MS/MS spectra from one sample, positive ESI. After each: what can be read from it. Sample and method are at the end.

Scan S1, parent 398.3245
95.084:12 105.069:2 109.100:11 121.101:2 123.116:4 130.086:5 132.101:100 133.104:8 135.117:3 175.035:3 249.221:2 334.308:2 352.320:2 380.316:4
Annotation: Composition C23H44NO4+; not identified further. Likely class: Carboxylic acids and derivatives. Eluted at 11.8 min.
Assigned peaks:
132.101: C6H14NO2+
130.086: C6H12NO2+
123.116: C9H15+
109.100: C8H13+
95.084: C7H11+

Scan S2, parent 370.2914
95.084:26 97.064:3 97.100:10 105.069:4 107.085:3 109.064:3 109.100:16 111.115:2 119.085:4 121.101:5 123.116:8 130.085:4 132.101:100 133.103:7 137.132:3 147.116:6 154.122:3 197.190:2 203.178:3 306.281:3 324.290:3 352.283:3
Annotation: Ion formula probably C21H40NO4+. Likely class: Carboxylic acids and derivatives. Eluted at 10.9 min.
Assigned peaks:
147.116: C11H15+
132.101: C6H14NO2+
123.116: C9H15+
121.101: C9H13+
119.085: C9H11+
109.100: C8H13+
97.100: C7H13+
95.084: C7H11+

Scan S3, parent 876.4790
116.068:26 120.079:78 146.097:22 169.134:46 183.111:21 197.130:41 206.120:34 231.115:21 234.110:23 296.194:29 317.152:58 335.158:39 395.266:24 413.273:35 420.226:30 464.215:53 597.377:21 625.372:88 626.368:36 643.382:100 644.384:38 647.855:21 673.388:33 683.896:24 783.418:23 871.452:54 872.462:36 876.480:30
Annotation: C46H66N7O10+; most likely C46H65N7O10 as [M+H]+. No structure assigned. Likely class: Peptidomimetics. Eluted at 9.3 min.
Candidates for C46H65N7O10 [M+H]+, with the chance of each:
CC(C)C1NC(=O)C(C(C)C)NC(=O)C2CCCN2C(=O)C(Cc2ccccc2)NC(=O)C(NC(=O)C(NC(=O)Cc2ccccc2)C(C)CO)C(C)OC(=O)C(C(C)C)NC1=O (in silico) (7%)
CC(C)C(NC(=O)C(O)c1ccccc1)C(=O)NC1C(=O)NC(Cc2ccccc2)C(=O)N2CCCC2C(=O)NC(C(C)C)C(=O)NC(C(C)C)C(=O)NC(C(C)C)C(=O)OC1C (in silico) (6%)
CC(C)C(NC(=O)Cc1ccccc1O)C(=O)NC1C(=O)NC(Cc2ccccc2)C(=O)N2CCCC2C(=O)NC(C(C)C)C(=O)NC(C(C)C)C(=O)NC(C(C)C)C(=O)OC1C (in silico) (4%)
none of these (83%)
Assigned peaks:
876.480: precursor
783.418: C40H59N6O10+ loss of C6H7N
231.115: C18H15+
197.130: C15H17+
183.111: C9H15N2O2+
169.134: C9H17N2O+
146.097: C10H12N+
120.079: C8H10N+

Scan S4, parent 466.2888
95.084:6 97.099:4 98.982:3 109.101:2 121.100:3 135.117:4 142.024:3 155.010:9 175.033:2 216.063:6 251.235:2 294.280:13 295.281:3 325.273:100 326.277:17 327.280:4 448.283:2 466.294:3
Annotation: lysophosphatidylethanolamine; LPE 17:1; C22H44NO7P; [M+H]+. Eluted at 10.4 min.
Assigned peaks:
466.294: precursor
325.273: C20H37O3+ loss of C2H8NO4P
294.280: C19H36NO+ loss of C3H9O6P
135.117: C10H15+
95.084: C7H11+

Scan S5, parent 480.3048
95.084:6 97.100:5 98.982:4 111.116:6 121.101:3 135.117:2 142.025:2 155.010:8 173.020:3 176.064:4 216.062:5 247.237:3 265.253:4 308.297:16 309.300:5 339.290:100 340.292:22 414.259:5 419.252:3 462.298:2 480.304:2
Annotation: Lipid: LPE 18:1 (C23H46NO7P, [M+H]+). Eluted at 10.8 min.
Assigned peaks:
480.304: precursor
414.259: C18H41NO7P+ loss of C5H6
339.290: C21H39O3+ loss of C2H8NO4P
308.297: C20H38NO+ loss of C3H9O6P
155.010: C3H8O5P+
111.116: C8H15+
98.982: H4O4P+
97.100: C7H13+
95.084: C7H11+

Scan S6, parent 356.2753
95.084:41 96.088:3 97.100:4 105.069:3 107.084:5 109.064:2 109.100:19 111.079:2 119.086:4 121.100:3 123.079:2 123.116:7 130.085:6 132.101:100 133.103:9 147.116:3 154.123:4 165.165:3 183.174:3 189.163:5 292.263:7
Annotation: C20H38NO4+; most likely C20H37NO4 as [M+H]+. No structure assigned. Likely class: Carboxylic acids and derivatives. Eluted at 10.5 min.
Assigned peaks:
292.263: C19H34NO+ loss of CH2O2 + H2O
189.163: C14H21+ loss of C6H17NO4
154.123: C9H16NO+
132.101: C6H14NO2+
130.085: C6H12NO2+
123.116: C9H15+
119.086: C9H11+
109.100: C8H13+
107.084: C8H11+
95.084: C7H11+

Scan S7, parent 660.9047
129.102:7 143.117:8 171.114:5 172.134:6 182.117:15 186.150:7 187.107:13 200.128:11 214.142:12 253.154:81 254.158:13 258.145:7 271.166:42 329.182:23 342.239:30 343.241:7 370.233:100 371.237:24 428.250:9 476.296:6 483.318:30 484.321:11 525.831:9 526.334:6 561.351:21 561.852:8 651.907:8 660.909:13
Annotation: No annotation. Eluted at 9.2 min.

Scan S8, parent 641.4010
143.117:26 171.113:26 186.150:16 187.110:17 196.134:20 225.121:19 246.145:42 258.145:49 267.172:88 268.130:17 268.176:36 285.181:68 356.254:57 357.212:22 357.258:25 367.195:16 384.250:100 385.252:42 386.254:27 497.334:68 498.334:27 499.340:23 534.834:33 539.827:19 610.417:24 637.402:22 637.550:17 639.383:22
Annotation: No annotation. Eluted at 8.9 min.

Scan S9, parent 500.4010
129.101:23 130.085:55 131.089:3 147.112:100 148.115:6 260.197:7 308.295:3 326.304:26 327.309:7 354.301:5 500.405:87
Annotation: C27H54N3O5+; most likely C27H53N3O5 as [M+H]+. No structure assigned. Likely class: Polypeptides. Eluted at 9.2 min.
Assigned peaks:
500.405: precursor
326.304: C20H40NO2+ loss of C7H14N2O3
147.112: C6H15N2O2+
130.085: C6H12NO2+

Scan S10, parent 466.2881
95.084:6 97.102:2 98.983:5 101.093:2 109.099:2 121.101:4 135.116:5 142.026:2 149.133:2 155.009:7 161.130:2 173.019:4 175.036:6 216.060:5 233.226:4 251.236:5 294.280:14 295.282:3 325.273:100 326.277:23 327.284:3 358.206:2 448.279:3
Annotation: lysophosphatidylethanolamine; LPE 17:1; C22H44NO7P; [M+H]+. Eluted at 10.4 min.
Assigned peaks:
325.273: C20H37O3+ loss of C2H8NO4P
294.280: C19H36NO+ loss of C3H9O6P
251.236: C17H31O+
216.060: C5H15NO6P+
155.009: C3H8O5P+
135.116: C10H15+
121.101: C9H13+
98.983: H4O4P+
95.084: C7H11+

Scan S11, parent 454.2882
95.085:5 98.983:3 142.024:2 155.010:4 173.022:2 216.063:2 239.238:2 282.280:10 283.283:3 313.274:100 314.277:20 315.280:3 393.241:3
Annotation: [M+H]+ of LPE 16:0, C21H44NO7P (rule-based lipid annotation). Eluted at 10.6 min.
Assigned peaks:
313.274: C19H37O3+ loss of C2H8NO4P
282.280: C18H36NO+ loss of C3H9O6P
95.085: C7H11+

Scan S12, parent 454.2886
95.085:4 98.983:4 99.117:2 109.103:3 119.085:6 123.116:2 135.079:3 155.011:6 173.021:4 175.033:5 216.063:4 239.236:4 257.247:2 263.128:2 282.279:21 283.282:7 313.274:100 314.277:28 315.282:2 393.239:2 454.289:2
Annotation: Fragments are those of a lysophosphatidylethanolamine. Mass fits LPE 16:0, C21H44NO7P, as [M+H]+. Eluted at 10.6 min.
Assigned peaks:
454.289: precursor
313.274: C19H37O3+ loss of C2H8NO4P
282.279: C18H36NO+ loss of C3H9O6P
119.085: C9H11+
95.085: C7H11+

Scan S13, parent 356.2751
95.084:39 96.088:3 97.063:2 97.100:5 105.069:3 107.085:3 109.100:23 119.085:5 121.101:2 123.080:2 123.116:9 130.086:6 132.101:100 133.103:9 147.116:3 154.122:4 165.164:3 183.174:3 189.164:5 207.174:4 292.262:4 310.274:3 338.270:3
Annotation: C20H38NO4+; most likely C20H37NO4 as [M+H]+. No structure assigned. Likely class: Carboxylic acids and derivatives. Eluted at 10.5 min.
Assigned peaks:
292.262: C19H34NO+ loss of CH2O2 + H2O
189.164: C14H21+ loss of C6H17NO4
132.101: C6H14NO2+
130.086: C6H12NO2+
123.116: C9H15+
119.085: C9H11+
109.100: C8H13+
97.100: C7H13+
95.084: C7H11+

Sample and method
Source: Photorhabdus or Xenorhabdus
Instrument: impact
Preparation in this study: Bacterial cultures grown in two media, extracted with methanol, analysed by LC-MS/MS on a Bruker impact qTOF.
Method: Bruker impact qTOF LC-MS/MS
Material: bacterial culture extract
Extract: methanol
Title: PhotoXeno Thai screen
